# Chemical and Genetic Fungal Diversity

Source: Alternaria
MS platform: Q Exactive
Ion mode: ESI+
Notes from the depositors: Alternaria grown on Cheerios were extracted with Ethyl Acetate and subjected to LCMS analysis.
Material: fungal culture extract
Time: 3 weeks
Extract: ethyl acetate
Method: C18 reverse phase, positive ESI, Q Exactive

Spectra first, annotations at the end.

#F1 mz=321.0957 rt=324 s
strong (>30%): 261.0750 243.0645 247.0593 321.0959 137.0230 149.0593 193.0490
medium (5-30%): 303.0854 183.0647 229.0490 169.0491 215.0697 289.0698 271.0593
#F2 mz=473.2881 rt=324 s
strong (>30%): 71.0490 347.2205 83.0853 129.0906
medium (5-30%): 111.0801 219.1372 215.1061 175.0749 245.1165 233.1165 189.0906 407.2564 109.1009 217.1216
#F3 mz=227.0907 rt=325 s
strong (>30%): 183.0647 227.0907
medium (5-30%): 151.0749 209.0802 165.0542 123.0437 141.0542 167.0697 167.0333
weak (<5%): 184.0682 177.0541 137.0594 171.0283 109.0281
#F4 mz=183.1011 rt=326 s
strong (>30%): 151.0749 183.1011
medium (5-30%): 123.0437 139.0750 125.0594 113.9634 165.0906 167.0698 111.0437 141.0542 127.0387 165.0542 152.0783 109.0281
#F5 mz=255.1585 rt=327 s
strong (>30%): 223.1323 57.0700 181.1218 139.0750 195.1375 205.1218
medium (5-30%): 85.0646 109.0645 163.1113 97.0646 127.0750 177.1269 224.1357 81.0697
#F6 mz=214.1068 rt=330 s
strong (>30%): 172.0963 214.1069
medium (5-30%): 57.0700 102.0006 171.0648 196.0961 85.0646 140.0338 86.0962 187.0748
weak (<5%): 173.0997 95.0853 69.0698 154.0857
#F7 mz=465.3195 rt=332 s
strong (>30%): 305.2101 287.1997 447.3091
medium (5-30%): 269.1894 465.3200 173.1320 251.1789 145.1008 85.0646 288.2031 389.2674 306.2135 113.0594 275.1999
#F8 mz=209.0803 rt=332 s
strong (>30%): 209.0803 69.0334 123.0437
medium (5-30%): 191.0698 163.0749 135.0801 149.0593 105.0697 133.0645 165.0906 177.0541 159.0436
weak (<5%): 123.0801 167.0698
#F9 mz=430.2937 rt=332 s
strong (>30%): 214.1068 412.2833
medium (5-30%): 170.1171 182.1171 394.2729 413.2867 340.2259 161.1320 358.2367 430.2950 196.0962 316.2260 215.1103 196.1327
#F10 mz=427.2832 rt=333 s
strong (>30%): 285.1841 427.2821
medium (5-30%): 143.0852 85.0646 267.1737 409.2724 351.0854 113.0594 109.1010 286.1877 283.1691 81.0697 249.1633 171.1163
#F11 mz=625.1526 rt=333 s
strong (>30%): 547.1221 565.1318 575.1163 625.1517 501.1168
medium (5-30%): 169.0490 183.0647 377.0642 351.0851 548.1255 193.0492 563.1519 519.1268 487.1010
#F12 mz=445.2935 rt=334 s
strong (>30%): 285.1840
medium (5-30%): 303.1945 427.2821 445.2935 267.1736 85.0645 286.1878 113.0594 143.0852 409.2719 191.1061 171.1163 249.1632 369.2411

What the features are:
F1 (321.0957): Ion C16H17O7+, likely [M+H]+ of C16H16O7; structure open. Likely class: Benzopyrans.
Possible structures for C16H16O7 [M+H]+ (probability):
Blennolide B, COC(=O)C12Oc3cccc(O)c3C(O)=C1C(=O)CC(C)C2O: 0.09
11-Deoxyblennolide D, COC(=O)C1(C2OC(=O)CC2C)CC(=O)c2c(O)cccc2O1: 0.04
something else: 0.87
Peak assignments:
m/z 137.0230 C7H5O3+
m/z 149.0593 C9H9O2+
m/z 169.0491 C8H9O4+
m/z 183.0647 C9H11O4+
m/z 193.0490 C10H9O4+
m/z 215.0697 C13H11O3+
m/z 229.0490 C13H9O4+
m/z 243.0645 C14H11O4+
m/z 247.0593 C13H11O5+
m/z 261.0750 C14H13O5+
m/z 271.0593 C15H11O5+
m/z 289.0698 C15H13O6+
m/z 303.0854 C16H15O6+
m/z 321.0959 C16H17O7+ (precursor)
F2 (473.2881): The ion is C28H41O6+.
Peak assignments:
m/z 71.0490 C4H7O+
m/z 83.0853 C6H11+
m/z 109.1009 C8H13+
m/z 111.0801 C7H11O+
m/z 129.0906 C7H13O2+
m/z 175.0749 C11H11O2+
m/z 189.0906 C12H13O2+
m/z 215.1061 C14H15O2+
m/z 217.1216 C14H17O2+
m/z 219.1372 C14H19O2+
m/z 233.1165 C14H17O3+
m/z 245.1165 C15H17O3+
m/z 347.2205 C21H31O4+
m/z 407.2564 C27H35O3+
F3 (227.0907): Ion C11H15O5+, likely [M+H]+ of C11H14O5; structure open.
Possible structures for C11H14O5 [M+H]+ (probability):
pyrenocine B, COc1cc(=O)oc(C)c1C(=O)CC(C)O: 0.21
Isochlamydosporol, COc1cc(=O)oc2c1C(O)OC(C)C2C: 0.09
something else: 0.70
Peak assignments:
m/z 123.0437 C7H7O2+
m/z 137.0594 C8H9O2+
m/z 141.0542 C7H9O3+
m/z 151.0749 C9H11O2+
m/z 165.0542 C9H9O3+
m/z 167.0333 C8H7O4+
m/z 167.0697 C9H11O3+
m/z 177.0541 C10H9O3+
m/z 183.0647 C9H11O4+
m/z 209.0802 C11H13O4+
m/z 227.0907 C11H15O5+ (precursor)
F4 (183.1011): The ion is C10H15O3+.
Peak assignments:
m/z 109.0281 C6H5O2+
m/z 111.0437 C6H7O2+
m/z 123.0437 C7H7O2+
m/z 125.0594 C7H9O2+
m/z 127.0387 C6H7O3+
m/z 139.0750 C8H11O2+
m/z 141.0542 C7H9O3+
m/z 151.0749 C9H11O2+
m/z 165.0906 C10H13O2+
m/z 167.0698 C9H11O3+
m/z 183.1011 C10H15O3+ (precursor)
F5 (255.1585): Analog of Methyl jasmonate (CCC=CCC1C(=O)CCC1CC(=O)OC); mass difference +30.0106, +CH2O. (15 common, 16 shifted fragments) That gives C14H22O4 ([M+H]+). The scaffold is a hypothesis.
Peak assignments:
m/z 57.0700 C4H9+
m/z 81.0697 C6H9+
m/z 85.0646 C5H9O+
m/z 97.0646 C6H9O+
m/z 109.0645 C7H9O+
m/z 127.0750 C7H11O2+
m/z 139.0750 C8H11O2+
m/z 163.1113 C11H15O+
m/z 177.1269 C12H17O+
m/z 181.1218 C11H17O2+
m/z 195.1375 C12H19O2+
m/z 205.1218 C13H17O2+
m/z 223.1323 C13H19O3+
F6 (214.1068): The ion is C10H16NO4+.
Peak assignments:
m/z 57.0700 C4H9+
m/z 85.0646 C5H9O+
m/z 86.0962 C5H12N+
m/z 140.0338 C6H6NO3+
m/z 171.0648 C8H11O4+
m/z 172.0963 C8H14NO3+
m/z 196.0961 C10H14NO3+
m/z 214.1069 C10H16NO4+ (precursor)
F7 (465.3195): The ion is C27H45O6+. Likely class: Steroids and steroid derivatives.
Peak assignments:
m/z 85.0646 C5H9O+
m/z 113.0594 C6H9O2+
m/z 145.1008 C11H13+
m/z 173.1320 C13H17+
m/z 251.1789 C19H23+
m/z 275.1999 C18H27O2+
m/z 287.1997 C19H27O2+
m/z 305.2101 C19H29O3+
m/z 389.2674 C24H37O4+
m/z 447.3091 C27H43O5+
m/z 465.3200 C27H45O6+ (precursor)
F8 (209.0803): The ion is C11H13O4+.
Peak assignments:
m/z 69.0334 C4H5O+
m/z 105.0697 C8H9+
m/z 123.0437 C7H7O2+
m/z 123.0801 C8H11O+
m/z 133.0645 C9H9O+
m/z 135.0801 C9H11O+
m/z 149.0593 C9H9O2+
m/z 159.0436 C10H7O2+
m/z 163.0749 C10H11O2+
m/z 165.0906 C10H13O2+
m/z 167.0698 C9H11O3+
m/z 177.0541 C10H9O3+
m/z 191.0698 C11H11O3+
m/z 209.0803 C11H13O4+ (precursor)
F9 (430.2937): Level 2: C26H39NO4 | [M+H]+ | CCC(C)c1c(O)c(C(=O)C2C3C(C)CC(C)CC3C=CC2C2(C)OC2C)c(O)n1C.
Peak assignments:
m/z 161.1320 C12H17+
m/z 170.1171 C9H16NO2+ (*c1c(O)c(C(C)CC)n(C)c1O)
m/z 182.1171 C10H16NO2+
m/z 196.0962 C10H14NO3+ (*C(=O)c1c(O)c(C(C)CC)n(C)c1O)
m/z 196.1327 C11H18NO2+
m/z 214.1068 C10H16NO4+
m/z 316.2260 C20H30NO2+
m/z 340.2259 C22H30NO2+
m/z 358.2367 C22H32NO3+ (*C1C=CC2CC(C)CC(C)C2C1C(=O)c1c(O)c(C(C)CC)n(C)c1O)
m/z 394.2729 C26H36NO2+
m/z 412.2833 C26H38NO3+
m/z 430.2950 C26H40NO4+ (precursor)
F10 (427.2832): The ion is C27H39O4+.
Peak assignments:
m/z 81.0697 C6H9+
m/z 85.0646 C5H9O+
m/z 109.1010 C8H13+
m/z 113.0594 C6H9O2+
m/z 143.0852 C11H11+
m/z 171.1163 C13H15+
m/z 249.1633 C19H21+
m/z 267.1737 C19H23O+
m/z 283.1691 C19H23O2+
m/z 285.1841 C19H25O2+
m/z 409.2724 C27H37O3+
m/z 427.2821 C27H39O4+ (precursor)
F11 (625.1526): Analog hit: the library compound | COC(=O)C1(C2OC(=O)CC2C)CC(=O)c2c(ccc(-c3ccc4c(c3O)C(=O)C3C(=O)CC(C)C(O)C3(C(=O)OC)O4)c2O)O1 | [M+H]+ | delta -14.0157 | -CH2. (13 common, 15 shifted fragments) Ion C31H29O14+, neutral C31H28O14. The link is tentative.
Peak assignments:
m/z 169.0490 C8H9O4+
m/z 183.0647 C9H11O4+
m/z 193.0492 C10H9O4+
m/z 377.0642 C21H13O7+
m/z 487.1010 C27H19O9+
m/z 501.1168 C28H21O9+
m/z 519.1268 C28H23O10+
m/z 547.1221 C29H23O11+
m/z 565.1318 C29H25O12+
m/z 575.1163 C30H23O12+
m/z 625.1517 C31H29O14+ (precursor)
F12 (445.2935): The ion is C27H41O5+. Likely class: Steroids and steroid derivatives.
Peak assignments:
m/z 85.0645 C5H9O+
m/z 113.0594 C6H9O2+
m/z 143.0852 C11H11+
m/z 171.1163 C13H15+
m/z 191.1061 C12H15O2+
m/z 267.1736 C19H23O+
m/z 285.1840 C19H25O2+
m/z 303.1945 C19H27O3+
m/z 369.2411 C24H33O3+
m/z 409.2719 C27H37O3+
m/z 427.2821 C27H39O4+
m/z 445.2935 C27H41O5+ (precursor)
